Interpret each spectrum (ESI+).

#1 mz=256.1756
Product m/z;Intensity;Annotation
89.0598;100;C4H9O2+
133.0860;72;C6H13O3+
151.0966;7;C6H15O4+
177.1122;10;C8H17O4+
195.1228;5;C8H19O5+
239.1491;80;C10H23O6+
ID: Best structure, with high confidence: pentaethylene glycol, OCCOCCOCCOCCOCCO (C10H22O6, [M+NH4]+). Class: Organooxygen compounds. Estimated probability 0.91. Retention 2.5 min.
Candidates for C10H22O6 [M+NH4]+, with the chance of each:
- 91% pentaethylene glycol, OCCOCCOCCOCCOCCO
- 9% other

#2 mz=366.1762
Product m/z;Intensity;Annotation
83.0494;36;C5H7O+
84.0446;21;C4H6NO+
85.0287;17;C4H5O2+
88.0759;34;C4H10NO+
98.0602;21;C5H8NO+
101.0599;18;C5H9O2+
110.0603;27;C6H8NO+
111.0442;61;C6H7O2+
114.0916;38;C6H12NO+
126.0552;31;C6H8NO2+
128.0708;51;C6H10NO2+
138.0552;27;C7H8NO2+
142.0865;16;C7H12NO2+
146.0814;29;C6H12NO3+
152.0708;16;C8H10NO2+
170.0814;100;C8H12NO3+
174.1128;62;C8H16NO3+
179.0342;20;C9H7O4+
188.0920;100;C8H14NO4+
334.1483;20;
348.1471;18;
349.1382;28;
ID: C15H28NO9+; most likely C15H27NO9 as [M+H]+. No structure assigned. Estimated probability 0.98. Retention 2.6 min.

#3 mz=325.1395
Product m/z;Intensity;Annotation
85.0287;6;C4H5O2+
87.0442;10;C4H7O2+
99.0442;9;C5H7O2+
111.0442;6;C6H7O2+
124.0759;9;C7H10NO+
127.0391;6;C6H7O3+
131.0706;7;C6H11O3+
140.0708;12;C7H10NO2+
220.0968;10;C12H14NO3+
261.1221;8;
262.1077;10;C14H16NO4+
265.1201;9;
279.1339;14;C14H19N2O4+
280.1174;9;C14H18NO5+
289.1173;13;
290.1034;9;C15H16NO5+
293.1138;14;C14H17N2O5+
307.0927;8;
307.1290;48;C15H19N2O5+
307.1658;9;
308.1108;24;
325.1401;100;C15H21N2O6+ precursor
ID: The ion is C15H21N2O6+. Estimated probability 0.99. Retention 2.4 min.

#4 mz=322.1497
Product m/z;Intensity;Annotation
83.0493;15;C5H7O+
85.0285;12;C4H5O2+
110.0602;17;C6H8NO+
111.0442;19;C6H7O2+
114.0913;14;C6H12NO+
126.0551;17;C6H8NO2+
128.0708;32;C6H10NO2+
135.0442;74;C8H7O2+
138.0550;16;C7H8NO2+
146.0812;14;C6H12NO3+
152.0708;12;C8H10NO2+
153.0548;21;C8H9O3+
163.0393;19;C9H7O3+
168.0658;13;C8H10NO3+
194.0815;16;C10H12NO3+
195.0653;100;C10H11O4+
212.0914;12;C10H14NO4+
254.1024;23;C12H16NO5+
272.1133;33;C12H18NO6+
290.1249;30;
304.1216;13;
305.1133;14;
ID: C13H24NO8+; most likely C13H23NO8 as [M+H]+. No structure assigned. Estimated probability 0.92. Retention 2.5 min.

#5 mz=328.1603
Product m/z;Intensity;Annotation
85.0286;47;C4H5O2+
87.0442;22;C4H7O2+
89.0598;16;C4H9O2+
97.0285;18;C5H5O2+
99.0442;8;C5H7O2+
103.0391;17;C4H7O3+
111.0441;8;C6H7O2+
115.0391;11;C5H7O3+
127.0391;100;C6H7O3+
139.0390;14;C7H7O3+
151.0393;10;C8H7O3+
151.0967;28;C6H15O4+
169.0498;19;C8H9O4+
199.0603;12;C9H11O5+
211.0605;13;C10H11O5+
229.0704;24;C10H13O6+
247.0783;9;
261.0975;8;C11H17O7+
279.1079;20;C11H19O8+
293.1045;9;
310.1320;10;
311.1197;12;
ID: C12H26NO9+; most likely C12H22O9 as [M+NH4]+. No structure assigned. Estimated probability 0.99. Retention 2.4 min.

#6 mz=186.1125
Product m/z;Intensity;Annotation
83.0493;10;C5H7O+
85.0649;13;C5H9O+
93.0700;9;C7H9+
98.0601;9;C5H8NO+
109.0649;5;C7H9O+
111.0442;9;C6H7O2+
111.0805;61;C7H11O+
112.0395;5;C5H6NO2+
113.0598;9;C6H9O2+
123.0806;11;C8H11O+
126.0551;26;C6H8NO2+
126.0914;13;C7H12NO+
137.0598;22;C8H9O2+
138.0551;6;C7H8NO2+
144.0655;10;C6H10NO3+
151.0755;14;C9H11O2+
154.0499;5;
155.0703;16;C8H11O3+
158.0814;6;C7H12NO3+
168.0654;6;
168.1020;98;C9H14NO2+
186.1127;100;C9H16NO3+ precursor
ID: The ion is C9H16NO3+. Estimated probability 1.00. Retention 2.4 min.

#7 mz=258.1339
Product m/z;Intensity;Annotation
83.0493;8;C5H7O+
89.0598;12;C4H9O2+
91.0638;6;
98.0601;28;C5H8NO+
110.0602;6;C6H8NO+
111.0442;7;C6H7O2+
124.0757;5;C7H10NO+
133.0858;6;C6H13O3+
135.0907;5;
140.0707;9;C7H10NO2+
152.0707;8;C8H10NO2+
162.0914;13;C10H12NO+
166.0861;8;C9H12NO2+
190.0863;68;C11H12NO2+
208.0971;13;C11H14NO3+
222.1120;5;C12H16NO3+
223.0968;6;C12H15O4+
226.1076;100;C11H16NO4+
240.0862;5;
240.1228;9;C12H18NO4+
241.1058;8;
241.1545;16;
ID: The ion is C12H20NO5+. Estimated probability 1.00. Retention 2.4 min.

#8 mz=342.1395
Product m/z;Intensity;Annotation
81.0337;11;C5H5O+
85.0285;22;C4H5O2+
87.0442;30;C4H7O2+
97.0285;16;C5H5O2+
99.0441;15;C5H7O2+
101.0598;13;C5H9O2+
111.0441;29;C6H7O2+
113.0234;52;C5H5O3+
127.0391;48;C6H7O3+
129.0547;10;C6H9O3+
139.0391;42;C7H7O3+
155.0340;19;C7H7O4+
165.0547;15;C9H9O3+
169.0497;49;C8H9O4+
179.0341;15;C9H7O4+
207.0290;14;
225.0753;13;C11H13O5+
239.0552;100;C11H11O6+
257.0658;22;C11H13O7+
293.0868;18;C11H17O9+
293.1224;10;
325.1358;12;
ID: C12H24NO10+; most likely C12H20O10 as [M+NH4]+. No structure assigned. Estimated probability 0.90. Retention 2.4 min.

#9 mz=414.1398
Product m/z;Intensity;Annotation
83.0493;23;C5H7O+
85.0286;30;C4H5O2+
87.0442;19;C4H7O2+
97.0285;24;C5H5O2+
99.0442;42;C5H7O2+
101.0599;23;C5H9O2+
111.0442;49;C6H7O2+
114.0915;31;
127.0392;56;C6H7O3+
141.0549;21;C7H9O3+
155.0341;64;C7H7O4+
169.0498;100;C8H9O4+
187.0607;25;C8H11O5+
315.1226;19;
333.0975;31;C17H17O7+
333.1343;19;
351.1090;24;
361.0920;28;C18H17O8+
361.1292;29;
379.1039;58;C18H19O9+
379.1409;30;
397.1096;38;
ID: The ion is C18H24NO10+. Estimated probability 0.99. Retention 2.6 min.

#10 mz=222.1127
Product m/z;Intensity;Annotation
147.0679;12;C9H9NO+•
148.0759;4;C9H10NO+
161.0837;6;
176.1071;60;C11H14NO+
190.0863;4;C11H12NO2+
204.1021;86;C12H14NO2+
222.1127;100;C12H16NO3+ precursor
ID: C12H16NO3+; most likely C12H15NO3 as [M+H]+. No structure assigned. Estimated probability 0.92. Retention 2.5 min.

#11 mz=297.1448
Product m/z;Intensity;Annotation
83.0494;5;C5H7O+
87.0442;10;C4H7O2+
89.0598;7;C4H9O2+
110.0601;14;C6H8NO+
114.0916;6;C6H12NO+
124.0757;8;C7H10NO+
151.0966;5;C6H15O4+
190.1223;6;C12H16NO+
192.1018;6;C11H14NO2+
233.1281;9;C13H17N2O2+
234.1126;9;C13H16NO3+
237.1241;8;C12H17N2O3+
251.1025;5;C12H15N2O4+
251.1413;8;
252.1236;8;C13H18NO4+
261.1223;10;
262.1085;9;C14H16NO4+
265.1194;10;C13H17N2O4+
279.0981;12;
279.1341;34;C14H19N2O4+
280.1163;23;
297.1458;100;C14H21N2O5+ precursor
ID: The ion is C14H21N2O5+. Estimated probability 0.99. Retention 2.6 min.

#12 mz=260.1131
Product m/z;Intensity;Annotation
82.0654;5;C5H8N+
83.0495;6;C5H7O+
95.0492;5;C6H7O+
97.0650;7;C6H9O+
98.0602;9;C5H8NO+
114.0916;5;C6H12NO+
122.0602;7;C7H8NO+
124.0395;12;C6H6NO2+
125.0597;7;C7H9O2+
126.0551;20;C6H8NO2+
127.0755;14;C7H11O2+
129.0548;21;C6H9O3+
140.0708;7;C7H10NO2+
154.0865;8;C8H12NO2+
168.0657;10;C8H10NO3+
181.0863;6;C10H13O3+
184.0607;11;C8H10NO4+
200.0920;21;C9H14NO4+
218.1027;100;C9H16NO5+
225.1122;6;
228.0869;7;C10H14NO5+
243.0872;6;C11H15O6+
ID: The ion is C11H18NO6+. Estimated probability 0.91. Retention 2.6 min.

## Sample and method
Source given for the study: environmental samples
Instrument: Q Exactive
Preparation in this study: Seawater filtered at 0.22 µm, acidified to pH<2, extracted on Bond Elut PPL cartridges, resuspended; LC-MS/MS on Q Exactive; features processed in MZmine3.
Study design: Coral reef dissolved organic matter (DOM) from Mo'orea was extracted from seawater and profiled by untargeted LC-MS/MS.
Material: seawater DOM (PPL extract)
Method: Q Exactive LC-MS/MS, PPL extract
Setting: coral reef, Mo'orea
Title: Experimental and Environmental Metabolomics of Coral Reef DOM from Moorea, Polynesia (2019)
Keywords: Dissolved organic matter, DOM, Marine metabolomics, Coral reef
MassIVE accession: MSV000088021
